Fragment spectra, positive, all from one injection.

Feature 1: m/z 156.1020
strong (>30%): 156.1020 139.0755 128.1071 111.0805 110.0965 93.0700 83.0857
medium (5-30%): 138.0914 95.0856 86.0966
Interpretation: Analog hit: Norepinephrine | NCC(O)c1ccc(O)c(O)c1 | [M+H-H2O]+ | delta +4.0313 | +H4. (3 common, 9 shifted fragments) That gives C8H14NO2+. Treat the relationship as a lead only. Observed at 3.2 min.
Assigned peaks: m/z 83.0857 C6H11+ loss of C2H3NO2; m/z 93.0700 C7H9+ loss of CH5NO2; m/z 95.0856 C7H11+ loss of CH3NO2; m/z 110.0965 C7H12N+ loss of CH2O2; m/z 111.0805 C7H11O+ loss of CH3NO; m/z 128.1071 C7H14NO+ loss of CO; m/z 138.0914 C8H12NO+ loss of H2O; m/z 139.0755 C8H11O2+ loss of NH3; m/z 156.1020 precursor

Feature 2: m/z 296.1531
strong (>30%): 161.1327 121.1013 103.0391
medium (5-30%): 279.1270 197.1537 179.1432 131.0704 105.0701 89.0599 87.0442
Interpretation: Best ion formula, uncertain: C12H26NO5S+. Observed at 3.7 min.
Assigned peaks: m/z 87.0442 C4H7O2+; m/z 89.0599 C4H9O2+; m/z 103.0391 C4H7O3+ loss of C8H19NO2S; m/z 105.0701 C8H9+ loss of C4H17NO5S; m/z 121.1013 C9H13+ loss of C3H13NO5S; m/z 131.0704 C6H11O3+ loss of C6H15NO2S; m/z 161.1327 C12H17+ loss of H9NO5S; m/z 197.1537 C12H21O2+ loss of H5NO3S; m/z 279.1270 C12H23O5S+ loss of NH3

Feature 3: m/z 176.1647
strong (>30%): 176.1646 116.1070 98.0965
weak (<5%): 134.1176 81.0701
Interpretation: Likely formula C9H21NO2 ([M+H]+, ion C9H22NO2+). Observed at 2.0 min.
Assigned peaks: m/z 98.0965 C6H12N+ loss of C3H10O2; m/z 116.1070 C6H14NO+ loss of C3H8O; m/z 176.1646 precursor

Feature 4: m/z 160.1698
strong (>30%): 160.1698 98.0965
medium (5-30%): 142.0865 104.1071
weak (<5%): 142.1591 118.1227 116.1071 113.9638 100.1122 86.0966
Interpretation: Likely formula C9H21NO ([M+H]+, ion C9H22NO+). Observed at 2.2 min.
Assigned peaks: m/z 86.0966 C5H12N+ loss of C4H10O; m/z 98.0965 C6H12N+ loss of C3H10O; m/z 100.1122 C6H14N+ loss of C3H8O; m/z 104.1071 C5H14NO+ loss of C4H8; m/z 116.1071 C6H14NO+ loss of C3H8; m/z 118.1227 C6H16NO+ loss of C3H6; m/z 142.1591 C9H20N+ loss of H2O; m/z 160.1698 precursor

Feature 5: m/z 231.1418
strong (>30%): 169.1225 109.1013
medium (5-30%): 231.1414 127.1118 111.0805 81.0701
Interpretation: The ion is C12H23O2S+. Observed at 3.4 min.
Assigned peaks: m/z 81.0701 C6H9+ loss of C6H14O2S; m/z 109.1013 C8H13+ loss of C4H10O2S; m/z 111.0805 C7H11O+ loss of C5H12OS; m/z 127.1118 C8H15O+ loss of C4H8OS; m/z 169.1225 C10H17O2+ loss of C2H6S; m/z 231.1414 precursor

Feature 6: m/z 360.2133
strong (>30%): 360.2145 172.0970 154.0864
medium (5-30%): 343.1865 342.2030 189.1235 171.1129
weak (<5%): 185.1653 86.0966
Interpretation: Best ion formula, uncertain: C16H30N3O6+. Observed at 2.1 min.
Assigned peaks: m/z 154.0864 C8H12NO2+; m/z 171.1129 C8H15N2O2+ loss of C8H15NO4; m/z 172.0970 C8H14NO3+ loss of C8H16N2O3; m/z 189.1235 C8H17N2O3+ loss of C8H13NO3; m/z 342.2030 C16H28N3O5+ loss of H2O; m/z 343.1865 C16H27N2O6+ loss of NH3; m/z 360.2145 precursor

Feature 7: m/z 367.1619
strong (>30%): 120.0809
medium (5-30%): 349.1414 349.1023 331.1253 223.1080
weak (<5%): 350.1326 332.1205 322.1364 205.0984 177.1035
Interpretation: Unknown. Observed at 2.5 min.

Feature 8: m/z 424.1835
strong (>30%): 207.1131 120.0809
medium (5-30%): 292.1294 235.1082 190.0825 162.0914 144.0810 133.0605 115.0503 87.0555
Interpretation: Likely formula C18H25N5O7 ([M+H]+, ion C18H26N5O7+). Observed at 2.1 min.
Assigned peaks: m/z 87.0555 C3H7N2O+; m/z 115.0503 C4H7N2O2+; m/z 120.0809 C8H10N+; m/z 133.0605 C4H9N2O3+; m/z 144.0810 C10H10N+; m/z 162.0914 C10H12NO+; m/z 190.0825 C6H12N3O4+; m/z 207.1131 C11H15N2O2+; m/z 235.1082 C12H15N2O3+ loss of C6H11N3O4; m/z 292.1294 C14H18N3O4+ loss of C4H8N2O3
Chance of each structure for C18H25N5O7 [M+H]+: NC(CO)C(=O)NC(Cc1ccccc1)C(=O)NCC(=O)NCC(=O)NCC(=O)O (in silico), p=0.17; not listed, p=0.83

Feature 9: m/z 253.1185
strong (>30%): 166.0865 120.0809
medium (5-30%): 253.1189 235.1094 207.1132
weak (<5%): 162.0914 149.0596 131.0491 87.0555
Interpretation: [M+H]+ of C12H16N2O4: Ser-phe, NC(CO)C(=O)NC(Cc1ccccc1)C(=O)O, or an isomer much like it. Class: Carboxylic acids and derivatives. Observed at 2.3 min.
Assigned peaks: m/z 120.0809 C8H10N+ loss of C4H7NO4; m/z 162.0914 C10H12NO+ loss of C2H5NO3; m/z 166.0865 C9H12NO2+ loss of C3H5NO2; m/z 207.1132 C11H15N2O2+ loss of CH2O2; m/z 253.1189 precursor
Chance of each structure for C12H16N2O4 [M+H]+: Ser-phe, NC(CO)C(=O)NC(Cc1ccccc1)C(=O)O, p=0.91; not listed, p=0.09

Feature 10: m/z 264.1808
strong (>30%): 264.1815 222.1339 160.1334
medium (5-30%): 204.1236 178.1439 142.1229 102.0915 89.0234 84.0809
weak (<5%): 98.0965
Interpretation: The ion is C12H26NO5+. Observed at 2.8 min.
Assigned peaks: m/z 84.0809 C5H10N+ loss of C7H16O5; m/z 89.0234 C3H5O3+ loss of C9H21NO2; m/z 98.0965 C6H12N+ loss of C6H14O5; m/z 102.0915 C5H12NO+ loss of C7H14O4; m/z 142.1229 C8H16NO+ loss of C4H10O4; m/z 160.1334 C8H18NO2+ loss of C4H8O3; m/z 178.1439 C8H20NO3+ loss of C4H6O2; m/z 204.1236 C9H18NO4+ loss of C3H8O; m/z 222.1339 C9H20NO5+ loss of C3H6; m/z 264.1815 precursor

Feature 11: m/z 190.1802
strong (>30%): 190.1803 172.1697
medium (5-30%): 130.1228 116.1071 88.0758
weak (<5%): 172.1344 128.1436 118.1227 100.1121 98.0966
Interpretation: The ion is C10H24NO2+. Observed at 1.9 min.
Assigned peaks: m/z 88.0758 C4H10NO+ loss of C6H14O; m/z 98.0966 C6H12N+ loss of C4H12O2; m/z 116.1071 C6H14NO+ loss of C4H10O; m/z 118.1227 C6H16NO+ loss of C4H8O; m/z 130.1228 C7H16NO+ loss of C3H8O; m/z 172.1697 C10H22NO+ loss of H2O; m/z 190.1803 precursor

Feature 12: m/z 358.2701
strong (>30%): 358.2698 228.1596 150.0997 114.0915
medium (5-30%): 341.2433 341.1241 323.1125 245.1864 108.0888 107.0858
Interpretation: Likely formula C18H35N3O4 ([M+H]+, ion C18H36N3O4+). Observed at 3.4 min.
Assigned peaks: m/z 107.0858 C8H11+; m/z 114.0915 C6H12NO+; m/z 228.1596 C12H22NO3+ loss of C6H14N2O; m/z 245.1864 C12H25N2O3+ loss of C6H11NO; m/z 341.2433 C18H33N2O4+ loss of NH3; m/z 358.2698 precursor
Chance of each structure for C18H35N3O4 [M+H]+: 6-[6-(6-aminohexanoylamino)hexanoylamino]hexanoic acid, NCCCCCC(=O)NCCCCCC(=O)NCCCCCC(=O)O, p=0.53; not listed, p=0.47

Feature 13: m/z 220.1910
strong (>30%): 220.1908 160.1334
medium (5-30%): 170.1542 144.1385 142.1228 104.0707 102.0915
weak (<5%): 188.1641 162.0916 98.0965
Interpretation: The ion is C11H26NO3+. Observed at 2.1 min.
Assigned peaks: m/z 98.0965 C6H12N+ loss of C5H14O3; m/z 102.0915 C5H12NO+ loss of C6H14O2; m/z 104.0707 C4H10NO2+ loss of C7H16O; m/z 142.1228 C8H16NO+ loss of C3H10O2; m/z 144.1385 C8H18NO+ loss of C3H8O2; m/z 160.1334 C8H18NO2+ loss of C3H8O; m/z 170.1542 C10H20NO+ loss of CH6O2; m/z 188.1641 C10H22NO2+ loss of CH4O; m/z 220.1908 precursor

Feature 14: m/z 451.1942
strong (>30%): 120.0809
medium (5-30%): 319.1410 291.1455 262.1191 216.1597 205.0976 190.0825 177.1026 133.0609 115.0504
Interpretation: Likely formula C19H26N6O7 ([M+H]+, ion C19H27N6O7+). Observed at 2.4 min.
Assigned peaks: m/z 115.0504 C4H7N2O2+; m/z 120.0809 C8H10N+; m/z 133.0609 C4H9N2O3+; m/z 177.1026 C10H13N2O+; m/z 190.0825 C6H12N3O4+; m/z 205.0976 C11H13N2O2+; m/z 216.1597 C11H22NO3+; m/z 262.1191 C13H16N3O3+ loss of C6H11N3O4; m/z 291.1455 C14H19N4O3+ loss of C5H8N2O4; m/z 319.1410 C15H19N4O4+ loss of C4H8N2O3
Chance of each structure for C19H26N6O7 [M+H]+: NCC(=O)NCC(=O)NCC(=O)NC(Cc1ccccc1)C(=O)NCC(=O)NCC(=O)O, p=0.14; NC(Cc1ccccc1)C(=O)NCC(=O)NCC(=O)NCC(=O)NCC(=O)NCC(=O)O, p=0.04; not listed, p=0.82

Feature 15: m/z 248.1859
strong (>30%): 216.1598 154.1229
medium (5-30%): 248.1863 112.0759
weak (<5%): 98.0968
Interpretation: Best ion formula, uncertain: C12H26NO4+. Observed at 1.8 min.
Assigned peaks: m/z 112.0759 C6H10NO+ loss of C6H16O3; m/z 154.1229 C9H16NO+ loss of C3H10O3; m/z 216.1598 C11H22NO3+ loss of CH4O; m/z 248.1863 precursor

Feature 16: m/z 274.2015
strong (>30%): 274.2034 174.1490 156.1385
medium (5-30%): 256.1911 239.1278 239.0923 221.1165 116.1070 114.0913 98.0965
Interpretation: Unknown. Observed at 2.5 min.

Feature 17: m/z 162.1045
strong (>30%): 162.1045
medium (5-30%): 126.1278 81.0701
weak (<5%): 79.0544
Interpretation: Likely formula C8H16ClN ([M+H]+, ion C8H17ClN+). Observed at 1.8 min.
Assigned peaks: m/z 81.0701 C6H9+ loss of C2H8ClN; m/z 126.1278 C8H16N+ loss of HCl; m/z 162.1045 precursor
Chance of each structure for C8H16ClN [M+H]+: 2-chloro-N-ethylcyclohexan-1-amine, CCNC1CCCCC1Cl, p=0.13; 2-chloro-N,N-dimethylcyclohexan-1-amine, CN(C)C1CCCCC1Cl, p=0.03; not listed, p=0.84

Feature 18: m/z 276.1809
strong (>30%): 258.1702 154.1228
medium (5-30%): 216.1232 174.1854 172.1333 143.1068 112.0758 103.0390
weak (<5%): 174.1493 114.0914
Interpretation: Best ion formula, uncertain: C13H26NO5+. Observed at 3.5 min.
Assigned peaks: m/z 103.0390 C4H7O3+ loss of C9H19NO2; m/z 112.0758 C6H10NO+ loss of C7H16O4; m/z 114.0914 C6H12NO+ loss of C7H14O4; m/z 143.1068 C8H15O2+ loss of C5H11NO3; m/z 154.1228 C9H16NO+ loss of C4H10O4; m/z 172.1333 C9H18NO2+ loss of C4H8O3; m/z 174.1854 C10H24NO+ loss of C3H2O4; m/z 216.1232 C10H18NO4+ loss of C3H8O; m/z 258.1702 C13H24NO4+ loss of H2O

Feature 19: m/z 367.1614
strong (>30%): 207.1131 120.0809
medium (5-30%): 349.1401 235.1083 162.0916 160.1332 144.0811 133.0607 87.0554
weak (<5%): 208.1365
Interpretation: Likely formula C16H22N4O6 ([M+H]+, ion C16H23N4O6+). Observed at 2.1 min.
Assigned peaks: m/z 87.0554 C3H7N2O+; m/z 120.0809 C8H10N+; m/z 133.0607 C4H9N2O3+; m/z 144.0811 C10H10N+; m/z 160.1332 C8H18NO2+; m/z 162.0916 C10H12NO+; m/z 207.1131 C11H15N2O2+ loss of C5H8N2O4; m/z 235.1083 C12H15N2O3+ loss of C4H8N2O3

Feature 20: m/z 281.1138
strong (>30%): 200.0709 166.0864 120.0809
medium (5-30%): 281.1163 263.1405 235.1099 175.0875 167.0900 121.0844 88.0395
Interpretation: Formula C13H16N2O5, ion [M+H]+. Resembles Asp-Phe (NC(CC(=O)O)C(=O)NC(Cc1ccccc1)C(=O)O) but not peak for peak; possibly an isomer. Observed at 2.7 min.
Assigned peaks: m/z 88.0395 C3H6NO2+ loss of C10H11NO3; m/z 120.0809 C8H10N+ loss of C5H7NO5; m/z 166.0864 C9H12NO2+ loss of C4H5NO3; m/z 175.0875 C10H11N2O+ loss of C3H6O4; m/z 200.0709 C12H10NO2+ loss of CH7NO3; m/z 281.1163 precursor

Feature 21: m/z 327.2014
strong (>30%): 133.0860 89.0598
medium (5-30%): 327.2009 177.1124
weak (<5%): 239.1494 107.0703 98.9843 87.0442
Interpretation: [M+H]+ of C14H30O8: heptaethylene glycol, OCCOCCOCCOCCOCCOCCOCCO. Observed at 3.3 min.
Assigned peaks: m/z 89.0598 C4H9O2+ (*CCOCCO); m/z 133.0860 C6H13O3+ (*CCOCCOCCO); m/z 177.1124 C8H17O4+ (*CCOCCOCCOCCO); m/z 327.2009 precursor
Chance of each structure for C14H30O8 [M+H]+: heptaethylene glycol, OCCOCCOCCOCCOCCOCCOCCO, p=0.98; not listed, p=0.02

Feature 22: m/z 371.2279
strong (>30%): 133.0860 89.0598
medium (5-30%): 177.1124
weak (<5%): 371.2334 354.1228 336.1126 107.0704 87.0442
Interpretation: The ion is C16H35O9+. Class: Organooxygen compounds. Observed at 3.6 min.
Assigned peaks: m/z 87.0442 C4H7O2+; m/z 89.0598 C4H9O2+; m/z 133.0860 C6H13O3+; m/z 177.1124 C8H17O4+ loss of C8H18O5

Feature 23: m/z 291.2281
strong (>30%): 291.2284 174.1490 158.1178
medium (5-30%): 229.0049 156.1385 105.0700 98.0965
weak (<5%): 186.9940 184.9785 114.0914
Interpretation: Likely formula C14H30N2O4 ([M+H]+, ion C14H31N2O4+). Class: Carboxylic acids and derivatives. Observed at 3.7 min.
Assigned peaks: m/z 98.0965 C6H12N+ loss of C8H19NO4; m/z 105.0700 C8H9+ loss of C6H22N2O4; m/z 114.0914 C6H12NO+ loss of C8H19NO3; m/z 156.1385 C9H18NO+ loss of C5H13NO3; m/z 158.1178 C8H16NO2+ loss of C6H15NO2; m/z 174.1490 C9H20NO2+ loss of C5H11NO2; m/z 291.2284 precursor

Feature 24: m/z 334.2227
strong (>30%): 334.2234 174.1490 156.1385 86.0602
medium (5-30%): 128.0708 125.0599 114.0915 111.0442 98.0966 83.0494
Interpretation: Likely formula C16H31NO6 ([M+H]+, ion C16H32NO6+). Observed at 2.8 min.
Assigned peaks: m/z 83.0494 C5H7O+; m/z 86.0602 C4H8NO+; m/z 98.0966 C6H12N+; m/z 111.0442 C6H7O2+; m/z 114.0915 C6H12NO+; m/z 125.0599 C7H9O2+; m/z 128.0708 C6H10NO2+; m/z 156.1385 C9H18NO+ loss of C7H14O5; m/z 174.1490 C9H20NO2+ loss of C7H12O4; m/z 334.2234 precursor

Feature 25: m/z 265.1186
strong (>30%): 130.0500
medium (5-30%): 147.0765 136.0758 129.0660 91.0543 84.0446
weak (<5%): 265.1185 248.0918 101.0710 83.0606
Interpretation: Putatively Phenylacetylglutamine (C13H16N2O4, [M+H]+): NC(=O)CCC(NC(=O)Cc1ccccc1)C(=O)O. Observed at 3.5 min.
Assigned peaks: m/z 83.0606 C4H7N2+ loss of C9H10O4; m/z 84.0446 C4H6NO+ loss of C9H11NO3; m/z 91.0543 C7H7+ benzyl/tropylium; m/z 101.0710 C4H9N2O+ loss of C9H8O3; m/z 129.0660 C5H9N2O2+ loss of C8H8O2; m/z 130.0500 C5H8NO3+ (*C(CCC(N)=O)C(=O)O); m/z 136.0758 C8H10NO+ (*NC(=O)Cc1ccccc1); m/z 147.0765 C5H11N2O3+ (*NC(CCC(N)=O)C(=O)O); m/z 248.0918 C13H14NO4+ loss of NH3; m/z 265.1185 precursor

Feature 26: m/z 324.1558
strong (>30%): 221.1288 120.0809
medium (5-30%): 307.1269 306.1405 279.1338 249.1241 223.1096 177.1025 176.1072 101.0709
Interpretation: The ion is C15H22N3O5+. Observed at 2.5 min.
Assigned peaks: m/z 101.0709 C4H9N2O+; m/z 120.0809 C8H10N+; m/z 176.1072 C11H14NO+ loss of C4H8N2O4; m/z 177.1025 C10H13N2O+ loss of C5H9NO4; m/z 221.1288 C12H17N2O2+ loss of C3H5NO3; m/z 249.1241 C13H17N2O3+ loss of C2H5NO2; m/z 279.1338 C14H19N2O4+ loss of CH3NO

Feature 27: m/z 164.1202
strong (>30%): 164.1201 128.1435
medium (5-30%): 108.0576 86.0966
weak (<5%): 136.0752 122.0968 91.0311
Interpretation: Likely formula C8H18ClN ([M+H]+, ion C8H19ClN+). Class: Organonitrogen compounds. Observed at 3.5 min.
Assigned peaks: m/z 86.0966 C5H12N+ loss of C3H7Cl; m/z 108.0576 C4H11ClN+ loss of C4H8; m/z 128.1435 C8H18N+ loss of HCl; m/z 164.1201 precursor
Chance of each structure for C8H18ClN [M+H]+: N-butyl-3-chlorobutan-1-amine, CCCCNCCC(C)Cl, p=0.14; N-butyl-2-chlorobutan-1-amine, CCCCNCC(Cl)CC, p=0.04; not listed, p=0.82

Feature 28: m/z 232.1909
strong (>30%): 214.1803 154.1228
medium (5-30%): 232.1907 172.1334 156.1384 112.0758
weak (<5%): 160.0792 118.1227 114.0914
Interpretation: Likely formula C12H25NO3 ([M+H]+, ion C12H26NO3+). Observed at 2.8 min.
Assigned peaks: m/z 112.0758 C6H10NO+ loss of C6H16O2; m/z 154.1228 C9H16NO+ loss of C3H10O2; m/z 156.1384 C9H18NO+ loss of C3H8O2; m/z 172.1334 C9H18NO2+ loss of C3H8O; m/z 214.1803 C12H24NO2+ loss of H2O; m/z 232.1907 precursor

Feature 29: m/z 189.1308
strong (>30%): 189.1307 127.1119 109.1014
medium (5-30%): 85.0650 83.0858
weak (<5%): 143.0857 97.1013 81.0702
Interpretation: The ion is C10H21OS+. Observed at 3.2 min.
Assigned peaks: m/z 83.0858 C6H11+ loss of C4H10OS; m/z 85.0650 C5H9O+ loss of C5H12S; m/z 109.1014 C8H13+ loss of C2H8OS; m/z 127.1119 C8H15O+ loss of C2H6S; m/z 189.1307 precursor

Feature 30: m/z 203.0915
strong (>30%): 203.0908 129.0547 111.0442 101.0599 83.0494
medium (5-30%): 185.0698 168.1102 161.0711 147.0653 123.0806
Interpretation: The ion is C9H15O5+. Observed at 2.6 min.
Assigned peaks: m/z 83.0494 C5H7O+ loss of C4H8O4; m/z 101.0599 C5H9O2+ loss of C4H6O3; m/z 111.0442 C6H7O2+ loss of C3H8O3; m/z 123.0806 C8H11O+ loss of CH4O4; m/z 129.0547 C6H9O3+ loss of C3H6O2; m/z 147.0653 C6H11O4+ loss of C3H4O; m/z 203.0908 precursor
Chance of each structure: 6-(2,3-dihydroxypropoxy)-6-oxohexanoic acid, O=C(O)CCCCC(=O)OCC(O)CO as [M+H-H2O]+, p=0.09; 6-(oxiran-2-ylmethoxy)-6-oxohexanoic acid, O=C(O)CCCCC(=O)OCC1CO1 as [M+H]+, p=0.03; O=C1CCCCC(=O)OCC(O)CO1 as [M+H]+ (in silico), p=0.03; not listed, p=0.85

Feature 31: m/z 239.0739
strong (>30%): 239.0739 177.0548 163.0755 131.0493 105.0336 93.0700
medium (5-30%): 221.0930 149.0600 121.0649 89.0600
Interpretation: The ion is C12H15O3S+. Observed at 2.2 min.
Assigned peaks: m/z 93.0700 C7H9+ loss of C5H6O3S; m/z 105.0336 C7H5O+ loss of C5H10O2S; m/z 121.0649 C8H9O+ loss of C4H6O2S; m/z 131.0493 C9H7O+ loss of C3H8O2S; m/z 149.0600 C9H9O2+ loss of C3H6OS; m/z 163.0755 C10H11O2+ loss of C2H4OS; m/z 177.0548 C10H9O3+ loss of C2H6S; m/z 239.0739 precursor

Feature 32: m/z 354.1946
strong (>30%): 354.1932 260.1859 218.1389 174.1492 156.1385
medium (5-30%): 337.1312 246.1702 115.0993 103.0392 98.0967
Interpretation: Precursor ion composition C15H32NO6S+; no structure assigned. Observed at 3.5 min.
Assigned peaks: m/z 98.0967 C6H12N+; m/z 103.0392 C4H7O3+; m/z 156.1385 C9H18NO+ loss of C6H14O5S; m/z 174.1492 C9H20NO2+ loss of C6H12O4S; m/z 218.1389 C10H20NO4+ loss of C5H12O2S; m/z 246.1702 C12H24NO4+ loss of C3H8O2S; m/z 260.1859 C13H26NO4+ loss of C2H6O2S; m/z 354.1932 precursor

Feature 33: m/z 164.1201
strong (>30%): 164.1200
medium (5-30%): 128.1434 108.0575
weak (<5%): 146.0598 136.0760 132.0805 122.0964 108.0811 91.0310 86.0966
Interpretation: Likely formula C8H18ClN ([M+H]+, ion C8H19ClN+). Observed at 3.1 min.
Assigned peaks: m/z 86.0966 C5H12N+ loss of C3H7Cl; m/z 91.0310 C4H8Cl+ loss of C4H11N; m/z 108.0575 C4H11ClN+ loss of C4H8; m/z 128.1434 C8H18N+ loss of HCl; m/z 164.1200 precursor

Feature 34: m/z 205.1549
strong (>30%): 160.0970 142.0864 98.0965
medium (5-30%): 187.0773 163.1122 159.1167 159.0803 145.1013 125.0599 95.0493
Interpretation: The ion is C9H21N2O3+. Observed at 2.1 min.
Assigned peaks: m/z 95.0493 C6H7O+ loss of C3H14N2O2; m/z 98.0965 C6H12N+ loss of C3H9NO3; m/z 142.0864 C7H12NO2+ loss of C2H9NO; m/z 160.0970 C7H14NO3+ loss of C2H7N

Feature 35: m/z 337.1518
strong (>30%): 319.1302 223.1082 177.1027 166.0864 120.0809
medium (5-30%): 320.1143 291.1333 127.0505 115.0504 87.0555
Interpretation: Likely formula C15H20N4O5 ([M+H]+, ion C15H21N4O5+). Observed at 2.6 min.
Assigned peaks: m/z 87.0555 C3H7N2O+; m/z 115.0504 C4H7N2O2+; m/z 120.0809 C8H10N+; m/z 127.0505 C5H7N2O2+; m/z 166.0864 C9H12NO2+ loss of C6H9N3O3; m/z 177.1027 C10H13N2O+ loss of C5H8N2O4; m/z 223.1082 C11H15N2O3+ loss of C4H6N2O2
Chance of each structure for C15H20N4O5 [M+H]+: NCC(=O)NCC(=O)NCC(=O)NC(Cc1ccccc1)C(=O)O (in silico), p=0.22; not listed, p=0.78

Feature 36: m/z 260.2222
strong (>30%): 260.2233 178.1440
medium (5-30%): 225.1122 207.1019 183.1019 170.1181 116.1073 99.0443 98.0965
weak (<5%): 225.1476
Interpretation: Likely formula C14H29NO3 ([M+H]+, ion C14H30NO3+). Observed at 2.8 min.
Assigned peaks: m/z 98.0965 C6H12N+ loss of C8H18O3; m/z 99.0443 C5H7O2+ loss of C9H23NO; m/z 116.1073 C6H14NO+ loss of C8H16O2; m/z 178.1440 C8H20NO3+ loss of C6H10; m/z 260.2233 precursor

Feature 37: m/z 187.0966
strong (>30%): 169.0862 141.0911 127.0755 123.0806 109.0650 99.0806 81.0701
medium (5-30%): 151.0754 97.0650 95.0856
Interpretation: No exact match. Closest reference: Hydroxyphenyllactic acid, O=C(O)C(O)Cc1ccc(O)cc1 ([M+H]+ 183.0652), shifted by +4.0313 (+H4). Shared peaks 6, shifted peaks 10. So [M+H]+ of C9H14O4. The scaffold is a hypothesis. Observed at 2.4 min.
Assigned peaks: m/z 81.0701 C6H9+ loss of C3H6O4; m/z 95.0856 C7H11+ loss of C2H4O4; m/z 97.0650 C6H9O+ loss of C3H6O3; m/z 99.0806 C6H11O+ loss of C3H4O3; m/z 109.0650 C7H9O+ loss of C2H6O3; m/z 123.0806 C8H11O+ loss of CH2O2 + H2O; m/z 127.0755 C7H11O2+ loss of C2H4O2; m/z 141.0911 C8H13O2+ loss of CH2O2; m/z 151.0754 C9H11O2+ loss of 2 H2O; m/z 169.0862 C9H13O3+ loss of H2O

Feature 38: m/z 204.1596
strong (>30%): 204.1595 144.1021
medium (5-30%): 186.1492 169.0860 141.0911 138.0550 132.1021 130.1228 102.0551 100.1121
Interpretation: Likely formula C10H21NO3 ([M+H]+, ion C10H22NO3+). Observed at 1.8 min.
Assigned peaks: m/z 100.1121 C6H14N+ loss of C4H8O3; m/z 102.0551 C4H8NO2+ loss of C6H14O; m/z 130.1228 C7H16NO+ loss of C3H6O2; m/z 132.1021 C6H14NO2+ loss of C4H8O; m/z 141.0911 C8H13O2+ loss of C2H9NO; m/z 144.1021 C7H14NO2+ loss of C3H8O; m/z 186.1492 C10H20NO2+ loss of H2O; m/z 204.1595 precursor

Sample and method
Source given for the study: environmental samples
Mass spectrometer: Q Exactive
Study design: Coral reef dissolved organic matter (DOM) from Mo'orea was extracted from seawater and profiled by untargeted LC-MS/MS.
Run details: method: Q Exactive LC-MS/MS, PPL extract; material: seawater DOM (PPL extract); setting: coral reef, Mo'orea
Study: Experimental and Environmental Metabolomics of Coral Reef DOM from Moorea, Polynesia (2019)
